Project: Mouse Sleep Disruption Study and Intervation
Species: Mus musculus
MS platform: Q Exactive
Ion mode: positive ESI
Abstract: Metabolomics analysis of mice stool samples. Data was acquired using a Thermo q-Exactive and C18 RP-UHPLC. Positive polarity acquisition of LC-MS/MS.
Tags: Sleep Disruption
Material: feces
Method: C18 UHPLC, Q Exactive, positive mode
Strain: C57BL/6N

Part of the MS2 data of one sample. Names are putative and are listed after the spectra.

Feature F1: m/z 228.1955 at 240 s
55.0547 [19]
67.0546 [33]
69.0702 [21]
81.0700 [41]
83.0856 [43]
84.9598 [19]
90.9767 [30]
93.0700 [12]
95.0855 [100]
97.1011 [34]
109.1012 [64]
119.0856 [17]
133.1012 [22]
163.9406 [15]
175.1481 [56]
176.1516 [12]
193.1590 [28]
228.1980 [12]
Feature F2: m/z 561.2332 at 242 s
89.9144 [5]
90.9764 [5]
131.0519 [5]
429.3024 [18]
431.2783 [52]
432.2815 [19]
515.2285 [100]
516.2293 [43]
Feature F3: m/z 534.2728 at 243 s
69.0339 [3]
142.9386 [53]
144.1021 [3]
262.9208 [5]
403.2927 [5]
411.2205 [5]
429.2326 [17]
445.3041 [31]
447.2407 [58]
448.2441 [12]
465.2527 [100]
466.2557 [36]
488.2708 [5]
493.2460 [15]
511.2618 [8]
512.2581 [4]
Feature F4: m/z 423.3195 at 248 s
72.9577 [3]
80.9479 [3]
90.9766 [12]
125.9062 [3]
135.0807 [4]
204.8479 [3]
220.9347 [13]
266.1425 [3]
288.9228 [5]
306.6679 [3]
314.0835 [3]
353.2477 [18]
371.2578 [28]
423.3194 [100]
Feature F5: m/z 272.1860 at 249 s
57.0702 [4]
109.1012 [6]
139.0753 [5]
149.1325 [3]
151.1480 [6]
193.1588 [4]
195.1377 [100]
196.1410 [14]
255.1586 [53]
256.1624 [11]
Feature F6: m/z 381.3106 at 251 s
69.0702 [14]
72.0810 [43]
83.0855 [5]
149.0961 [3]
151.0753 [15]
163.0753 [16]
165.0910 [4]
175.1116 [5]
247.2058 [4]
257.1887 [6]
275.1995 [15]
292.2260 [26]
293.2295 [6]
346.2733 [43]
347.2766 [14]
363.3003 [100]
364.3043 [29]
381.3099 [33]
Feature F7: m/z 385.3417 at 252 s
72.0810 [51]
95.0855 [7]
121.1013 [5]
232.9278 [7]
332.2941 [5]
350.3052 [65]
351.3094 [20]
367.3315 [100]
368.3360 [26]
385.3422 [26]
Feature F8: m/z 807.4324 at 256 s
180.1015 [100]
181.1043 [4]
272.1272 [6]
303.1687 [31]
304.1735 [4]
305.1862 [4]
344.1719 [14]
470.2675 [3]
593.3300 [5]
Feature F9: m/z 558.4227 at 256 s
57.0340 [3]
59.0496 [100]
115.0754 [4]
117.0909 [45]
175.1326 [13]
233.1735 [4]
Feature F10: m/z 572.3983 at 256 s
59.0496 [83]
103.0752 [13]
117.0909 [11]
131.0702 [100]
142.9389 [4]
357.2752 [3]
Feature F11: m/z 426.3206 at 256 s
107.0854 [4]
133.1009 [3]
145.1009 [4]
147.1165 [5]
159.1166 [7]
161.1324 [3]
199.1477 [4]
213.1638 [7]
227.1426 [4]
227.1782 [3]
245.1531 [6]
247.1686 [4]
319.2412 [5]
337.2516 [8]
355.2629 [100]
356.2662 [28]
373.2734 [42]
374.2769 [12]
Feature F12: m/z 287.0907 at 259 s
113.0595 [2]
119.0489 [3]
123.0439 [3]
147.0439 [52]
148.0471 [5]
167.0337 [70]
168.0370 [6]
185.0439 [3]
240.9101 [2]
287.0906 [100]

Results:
F1 (228.1955): The ion is C13H26NO2+.
Assigned peaks: 228.1980 C13H26NO2+ precursor | 193.1590 C13H21O+ loss of H2O + NH3 | 175.1481 C13H19+ loss of 2 H2O + NH3 | 133.1012 C10H13+ loss of C3H13NO2 | 119.0856 C9H11+ | 109.1012 C8H13+ | 97.1011 C7H13+ | 95.0855 C7H11+ | 93.0700 C7H9+ | 83.0856 C6H11+ | 81.0700 C6H9+ | 69.0702 C5H9+ | 67.0546 C5H7+ | 55.0547 C4H7+
F2 (561.2332): No annotation.
F3 (534.2728): No annotation.
F4 (423.3195): Unassigned.
F5 (272.1860): Likely formula C14H22O4 ([M+NH4]+, ion C14H26NO4+).
Assigned peaks: 255.1586 C14H23O4+ loss of NH3 | 195.1377 C12H19O2+ loss of C2H7NO2 | 151.1480 C11H19+ | 139.0753 C8H11O2+ | 109.1012 C8H13+
Ranked candidates for C14H22O4 [M+NH4]+: CCC1(C(C)C)OC(=O)C(=C(C)OC(C)=O)C1C: 0.14 | CC(C)(C)CC(C)(C)C1=CC(=O)OC1CC(=O)O: 0.06 | CCC1(CC)OC(=O)C(=C(C)OC(C)=O)C1(C)C: 0.05 | not listed: 0.75
F6 (381.3106): Likely formula C22H40N2O3 ([M+H]+, ion C22H41N2O3+).
Assigned peaks: 381.3099 C22H41N2O3+ precursor | 363.3003 C22H39N2O2+ loss of H2O | 346.2733 C22H36NO2+ loss of H2O + NH3 | 292.2260 C18H30NO2+ loss of C4H11NO | 247.2058 C17H27O+ | 175.1116 C12H15O+ | 165.0910 C10H13O2+ | 163.0753 C10H11O2+ | 151.0753 C9H11O2+ | 83.0855 C6H11+ | 72.0810 C4H10N+ | 69.0702 C5H9+
F7 (385.3417): Likely formula C22H44N2O3 ([M+H]+, ion C22H45N2O3+).
Assigned peaks: 385.3422 C22H45N2O3+ precursor | 367.3315 C22H43N2O2+ loss of H2O | 350.3052 C22H40NO2+ loss of H2O + NH3 | 332.2941 C22H38NO+ loss of 2 H2O + NH3 | 121.1013 C9H13+ | 95.0855 C7H11+ | 72.0810 C4H10N+
F8 (807.4324): Unknown.
F9 (558.4227): PPG (9), CC(O)COC(C)COC(C)COC(C)COC(C)COC(C)COC(C)COC(C)COC(C)CO; C27H56O10, [M+NH4]+. No standard was run. Class: Organooxygen compounds.
Assigned peaks: 175.1326 C9H19O3+ | 117.0909 C6H13O2+ | 59.0496 C3H7O+
Ranked candidates for C27H56O10 [M+NH4]+: PPG (9), CC(O)COC(C)COC(C)COC(C)COC(C)COC(C)COC(C)COC(C)COC(C)CO: 0.97 | not listed: 0.03
F10 (572.3983): Likely formula C27H54O11 ([M+NH4]+, ion C27H58NO11+).
Assigned peaks: 131.0702 C6H11O3+ | 117.0909 C6H13O2+ | 103.0752 C5H11O2+ | 59.0496 C3H7O+
Ranked candidates for C27H54O11 [M+NH4]+: CC(O)COC(C)COC(C)COC(C)COC(C)COC(C)COC(C)COC(C)COC(C)C(=O)O (in silico): 0.10 | CC(O)COC(C)COC(C)COC(C)C(=O)OC(C)COC(C)COC(C)COC(C)COC(C)CO: 0.08 | CC(O)COC(C)COC(C)COC(C)COC(C)COC(C)COC(C)COC(C)COCCC(=O)O: 0.07 | not listed: 0.75
F11 (426.3206): [M+NH4]+ of cholic acid (C24H40O5); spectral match. C(CC(C)C1CCC2C3C(O)CC4CC(O)CCC4(C)C3CC(O)C12C)C(=O)O.
Assigned peaks: 373.2734 C24H37O3+ loss of 2 H2O + NH3 | 355.2629 C24H35O2+ loss of H9NO3 | 337.2516 C24H33O+ loss of H11NO4 | 227.1782 C17H23+ | 227.1426 C16H19O+ | 213.1638 C16H21+ | 199.1477 C15H19+ | 161.1324 C12H17+ | 159.1166 C12H15+ | 147.1165 C11H15+ | 145.1009 C11H13+ | 133.1009 C10H13+ | 107.0854 C8H11+
F12 (287.0907): Putatively Sakuranetin (C16H14O5, [M+H]+): COc1cc(O)c2c(c1)OC(c1ccc(O)cc1)CC2=O.
Assigned peaks: 287.0906 C16H15O5+ precursor | 167.0337 C8H7O4+ | 147.0439 C9H7O2+ | 123.0439 C7H7O2+ | 119.0489 C8H7O+
